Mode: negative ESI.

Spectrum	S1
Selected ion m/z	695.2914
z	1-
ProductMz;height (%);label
59.0137;9;C2H3O2-
71.0138;5;C3H3O2-
96.9600;5;
133.0294;39;C8H5O2-
134.0377;8;
135.0452;20;C8H7O2-
161.0242;100;C9H5O3-
162.0276;5;
175.0394;3;
179.0347;16;C9H7O4-
193.0503;8;C10H9O4-
221.0451;5;
515.2289;4;
623.1970;7;
695.2920;68;C34H47O15- (precursor)
Call: C34H47O15-; most likely C34H48O15 as [M-H]-. No structure assigned. Energy setting: 27.5.

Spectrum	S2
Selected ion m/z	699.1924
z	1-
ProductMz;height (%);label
59.0137;5;C2H3O2-
61.9883;4;
71.0138;6;C3H3O2-
91.0188;12;
109.0294;12;C6H5O2-
133.0294;21;C8H5O2-
134.0374;17;C3H5FN3O2-
135.0088;24;
135.0451;100;C8H7O2-
136.0483;5;
153.0192;37;C7H5O4-
160.0163;9;
161.0242;48;
175.0397;8;
179.0347;65;
193.0502;10;
353.0869;9;C18H11F2N4O2-
455.1187;57;
456.1221;7;
591.1346;44;
592.1370;7;
639.3955;14;
Call: Formula only (level 4): C37H26F2N8O5, [M-H]-. Energy setting: 27.5.

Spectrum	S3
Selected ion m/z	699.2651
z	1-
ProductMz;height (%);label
59.0137;5;C2H3O2-
61.9882;17;
121.0294;7;C7H5O2-
135.0452;3;
135.0814;5;C9H11O-
136.0165;84;C7H4O3-•
151.0399;100;C8H7O3-
152.0437;5;
153.0920;8;C9H13O2-
161.0244;5;C9H5O3-
166.0508;4;
179.0715;4;C10H11O3-
197.0816;41;C10H13O4-
342.1098;4;
357.1338;98;
358.1374;12;
Call: The ion is C36H43O14-. Class: Lignan glycosides. Energy setting: 27.5.

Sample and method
Species named by the depositors: Osmanthus fragrans
Acquired on: Q Exactive
Study: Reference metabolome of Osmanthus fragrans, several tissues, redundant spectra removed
